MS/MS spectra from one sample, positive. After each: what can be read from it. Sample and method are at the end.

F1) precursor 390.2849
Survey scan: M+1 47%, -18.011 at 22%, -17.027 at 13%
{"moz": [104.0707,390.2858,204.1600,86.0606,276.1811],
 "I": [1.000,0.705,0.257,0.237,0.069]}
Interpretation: Precursor ion composition C20H40NO6+; no structure assigned. It comes off at 12.5 min. Collision energy 30.
Peak assignments: 390.2858 precursor | 276.1811 C13H26NO5+ | 204.1600 C10H22NO3+

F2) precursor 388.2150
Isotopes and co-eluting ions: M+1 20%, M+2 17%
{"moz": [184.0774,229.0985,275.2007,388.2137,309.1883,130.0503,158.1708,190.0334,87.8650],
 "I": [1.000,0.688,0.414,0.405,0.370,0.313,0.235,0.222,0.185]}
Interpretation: Not annotated. It comes off at 12.5 min. Collision energy 30.

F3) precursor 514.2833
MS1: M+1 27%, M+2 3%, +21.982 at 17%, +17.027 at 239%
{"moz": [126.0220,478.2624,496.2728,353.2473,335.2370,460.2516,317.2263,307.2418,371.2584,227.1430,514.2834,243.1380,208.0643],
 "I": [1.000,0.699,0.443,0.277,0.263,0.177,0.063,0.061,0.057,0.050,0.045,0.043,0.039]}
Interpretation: Composition C26H44NO7S+; not identified further. Likely class: Steroids and steroid derivatives. Possibly formed in the source. It comes off at 12.5 min. Collision energy 30.
Peak assignments: 514.2834 precursor | 496.2728 C26H42NO6S+ loss of H2O | 478.2624 C26H40NO5S+ loss of 2 H2O | 460.2516 C26H38NO4S+ loss of 3 H2O | 371.2584 C24H35O3+ | 353.2473 C24H33O2+ | 335.2370 C24H31O+ | 317.2263 C24H29+ | 307.2418 C23H31+ | 243.1380 C16H19O2+ | 227.1430 C16H19O+ | 126.0220 C2H8NO3S+

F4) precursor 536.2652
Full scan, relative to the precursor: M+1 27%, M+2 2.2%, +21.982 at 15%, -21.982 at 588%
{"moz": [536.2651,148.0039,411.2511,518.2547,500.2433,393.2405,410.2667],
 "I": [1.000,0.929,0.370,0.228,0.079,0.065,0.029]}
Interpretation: [M+Na]+ of C26H43NO7S; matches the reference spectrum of O=C1CCC2(C)C(C1)CC(O)C1C2CC(O)C2(C)C(C(C)CCC(=O)NCCS(=O)(=O)O)CCC12. It comes off at 12.5 min. Collision energy 30.
Peak assignments: 536.2651 precursor | 411.2511 C24H36NaO4+

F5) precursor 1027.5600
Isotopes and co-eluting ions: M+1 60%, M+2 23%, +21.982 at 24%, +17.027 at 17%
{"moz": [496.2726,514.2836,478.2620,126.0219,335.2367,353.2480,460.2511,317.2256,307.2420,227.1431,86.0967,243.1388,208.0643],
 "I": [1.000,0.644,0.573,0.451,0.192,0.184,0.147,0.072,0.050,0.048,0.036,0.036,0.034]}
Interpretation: Composition C52H87N2O14S2+; not identified further. Likely class: Steroids and steroid derivatives. It comes off at 12.5 min. Collision energy 30.
Peak assignments: 514.2836 C26H44NO7S+ | 496.2726 C26H42NO6S+ | 478.2620 C26H40NO5S+ | 460.2511 C26H38NO4S+ | 227.1431 C16H19O+ | 126.0219 C2H8NO3S+

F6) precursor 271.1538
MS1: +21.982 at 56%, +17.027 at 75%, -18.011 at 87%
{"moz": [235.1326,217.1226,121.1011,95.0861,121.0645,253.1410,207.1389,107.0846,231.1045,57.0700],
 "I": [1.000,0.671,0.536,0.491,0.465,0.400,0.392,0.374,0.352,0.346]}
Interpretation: Ion formula probably C14H23O5+. It comes off at 12.5 min. Collision energy 30.
Peak assignments: 235.1326 C14H19O3+ loss of 2 H2O | 217.1226 C14H17O2+ loss of 3 H2O | 207.1389 C13H19O2+ loss of CH2O2 + H2O | 121.1011 C9H13+ | 121.0645 C8H9O+ | 107.0846 C8H11+ | 95.0861 C7H11+ | 57.0700 C4H9+

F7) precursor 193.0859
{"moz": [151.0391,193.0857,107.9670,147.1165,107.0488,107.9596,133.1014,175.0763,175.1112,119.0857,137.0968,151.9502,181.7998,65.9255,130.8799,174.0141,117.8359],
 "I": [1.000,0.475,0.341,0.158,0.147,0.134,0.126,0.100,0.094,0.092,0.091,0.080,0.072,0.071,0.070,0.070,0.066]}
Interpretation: Composition C11H13O3+; not identified further. It comes off at 12.5 min. Collision energy 30.
Peak assignments: 193.0857 precursor | 175.0763 C11H11O2+ loss of H2O | 151.0391 C8H7O3+ loss of C3H6 | 137.0968 C9H13O+ loss of C2O2 | 119.0857 C9H11+ loss of C2H2O3 | 107.0488 C7H7O+ loss of C4H6O2

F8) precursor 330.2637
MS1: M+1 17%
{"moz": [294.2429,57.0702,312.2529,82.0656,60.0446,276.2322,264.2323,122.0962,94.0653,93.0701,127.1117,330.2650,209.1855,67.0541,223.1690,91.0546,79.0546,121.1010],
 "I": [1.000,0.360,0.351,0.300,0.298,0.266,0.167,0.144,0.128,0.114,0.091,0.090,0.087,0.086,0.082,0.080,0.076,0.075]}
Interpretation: C18H36NO4+; most likely C18H35NO4 as [M+H]+. No structure assigned. It comes off at 12.5 min. Collision energy 30.
Peak assignments: 330.2650 precursor | 312.2529 C18H34NO3+ loss of H2O | 294.2429 C18H32NO2+ loss of 2 H2O | 276.2322 C18H30NO+ loss of 3 H2O | 264.2323 C17H30NO+ loss of CH6O3 | 127.1117 C8H15O+ | 122.0962 C8H12N+ | 121.1010 C9H13+ | 94.0653 C6H8N+ | 93.0701 C7H9+ | 91.0546 C7H7+ | 82.0656 C5H8N+ | 79.0546 C6H7+ | 67.0541 C5H7+ | 60.0446 C2H6NO+ | 57.0702 C4H9+

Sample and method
MS platform: Thermo Q Exactive Orbitrap
Run type: pooled QC
Sample: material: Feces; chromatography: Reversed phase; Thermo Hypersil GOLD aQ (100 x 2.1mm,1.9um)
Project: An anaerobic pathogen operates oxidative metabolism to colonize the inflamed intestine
